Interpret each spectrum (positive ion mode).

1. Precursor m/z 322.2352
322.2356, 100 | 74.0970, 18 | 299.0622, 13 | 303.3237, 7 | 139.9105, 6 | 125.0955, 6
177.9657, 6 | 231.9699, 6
No confident match or formula. Eluted at 8.8 min.

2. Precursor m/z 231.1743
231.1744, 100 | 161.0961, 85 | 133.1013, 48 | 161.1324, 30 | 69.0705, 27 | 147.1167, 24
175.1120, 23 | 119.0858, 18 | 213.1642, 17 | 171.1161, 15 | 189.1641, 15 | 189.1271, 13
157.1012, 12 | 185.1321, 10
Ion formula C16H23O+; adduct and structure open. Eluted at 8.5 min.
Peaks: 231.1744 = precursor; 213.1642 = C16H21+ loss of H2O; 189.1641 = C14H21+ loss of C2H2O; 189.1271 = C13H17O+ loss of C3H6; 185.1321 = C14H17+ loss of C2H6O; 175.1120 = C12H15O+ loss of C4H8; 171.1161 = C13H15+ loss of C3H8O; 161.1324 = C12H17+ loss of C4H6O; 161.0961 = C11H13O+ loss of C5H10; 157.1012 = C12H13+ loss of C4H10O; 147.1167 = C11H15+ loss of C5H8O; 133.1013 = C10H13+ loss of C6H10O; 119.0858 = C9H11+; 69.0705 = C5H9+

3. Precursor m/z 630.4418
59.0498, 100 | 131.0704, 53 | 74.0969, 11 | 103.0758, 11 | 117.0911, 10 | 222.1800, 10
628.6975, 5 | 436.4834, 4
Likely formula C30H60O12 ([M+NH4]+, ion C30H64NO12+). Eluted at 8.6 min.
Structure candidates for C30H60O12 [M+NH4]+, most likely first: CC(O)COC(C)COC(C)COC(C)COC(C)COC(C)COC(C)COC(C)COC(C)COC(C)C(=O)O (in silico), p=11%; CC(O)COC(C)COC(C)COC(C)COC(C)COC(C)COC(C)COC(C)COC(C)COCCC(=O)O, p=4%; not listed, p=85%
Peaks: 131.0704 = C6H11O3+; 117.0911 = C6H13O2+; 103.0758 = C5H11O2+; 59.0498 = C3H7O+

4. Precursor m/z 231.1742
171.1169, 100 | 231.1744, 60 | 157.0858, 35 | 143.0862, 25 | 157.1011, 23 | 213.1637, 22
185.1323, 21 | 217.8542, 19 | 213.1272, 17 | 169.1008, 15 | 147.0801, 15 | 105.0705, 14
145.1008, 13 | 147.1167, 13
Ion formula C16H23O+; adduct and structure open. Eluted at 8.8 min.
Peaks: 231.1744 = precursor; 213.1637 = C16H21+ loss of H2O; 185.1323 = C14H17+ loss of C2H6O; 171.1169 = C13H15+ loss of C3H8O; 169.1008 = C13H13+ loss of C3H10O; 157.1011 = C12H13+ loss of C4H10O; 147.1167 = C11H15+ loss of C5H8O; 147.0801 = C10H11O+ loss of C6H12; 145.1008 = C11H13+ loss of C5H10O; 143.0862 = C11H11+ loss of C5H12O; 105.0705 = C8H9+

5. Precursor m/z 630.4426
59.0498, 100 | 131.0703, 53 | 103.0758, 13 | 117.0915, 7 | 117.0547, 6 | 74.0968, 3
Likely formula C30H60O12 ([M+NH4]+, ion C30H64NO12+). Eluted at 8.5 min.
Structure candidates for C30H60O12 [M+NH4]+, most likely first: CC(O)COC(C)COC(C)COC(C)COC(C)COC(C)COC(C)COC(C)COC(C)COC(C)C(=O)O (in silico), p=11%; CC(O)COC(C)COC(C)COC(C)COC(C)COC(C)COC(C)COC(C)COC(C)COCCC(=O)O, p=4%; not listed, p=85%
Peaks: 131.0703 = C6H11O3+; 117.0915 = C6H13O2+; 117.0547 = C5H9O3+; 103.0758 = C5H11O2+; 59.0498 = C3H7O+

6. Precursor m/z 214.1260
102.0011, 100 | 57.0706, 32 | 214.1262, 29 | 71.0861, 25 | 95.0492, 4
[M+H]+ of C11H19NOS: Octhilinone, CCCCCCCCn1sccc1=O. Eluted at 8.9 min.
Structure candidates for C11H19NOS [M+H]+, most likely first: Octhilinone, CCCCCCCCn1sccc1=O, p=96%; not listed, p=4%
Peaks: 214.1262 = precursor; 102.0011 = C3H4NOS+; 71.0861 = C5H11+ (piece *CCCCC); 57.0706 = C4H9+ (piece *CCCC)

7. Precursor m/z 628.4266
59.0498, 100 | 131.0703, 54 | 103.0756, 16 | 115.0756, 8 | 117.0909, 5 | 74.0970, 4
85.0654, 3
Likely formula C30H58O12 ([M+NH4]+, ion C30H62NO12+). Eluted at 8.8 min.
Peaks: 131.0703 = C6H11O3+; 117.0909 = C6H13O2+; 115.0756 = C6H11O2+; 103.0756 = C5H11O2+; 59.0498 = C3H7O+

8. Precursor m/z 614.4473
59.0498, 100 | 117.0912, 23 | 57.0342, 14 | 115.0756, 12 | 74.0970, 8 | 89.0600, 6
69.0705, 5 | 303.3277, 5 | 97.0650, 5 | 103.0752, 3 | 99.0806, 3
Likely formula C30H60O11 ([M+NH4]+, ion C30H64NO11+). Eluted at 8.6 min.
Structure candidates for C30H60O11 [M+NH4]+, most likely first: CC(O)COC(C)COC(C)COC(C)COC(C)COC(C)COC(C)COC(C)COC(C)COCC1CO1 (in silico), p=16%; CC(CO)OCC(C)OCC(C)OCC(C)OCC(C)OCC(C)OCC(C)OCC(C)OCC(C)OCC1CO1 (in silico), p=6%; not listed, p=78%
Peaks: 117.0912 = C6H13O2+; 115.0756 = C6H11O2+; 97.0650 = C6H9O+; 89.0600 = C4H9O2+; 69.0705 = C5H9+; 59.0498 = C3H7O+; 57.0342 = C3H5O+

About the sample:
Source given for the study: environmental samples
Acquired on: Q Exactive HF
Preparation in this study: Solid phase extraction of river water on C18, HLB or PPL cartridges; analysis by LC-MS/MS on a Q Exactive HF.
Material: river water dissolved organic matter
Extract: PPL solid phase extraction
Dataset: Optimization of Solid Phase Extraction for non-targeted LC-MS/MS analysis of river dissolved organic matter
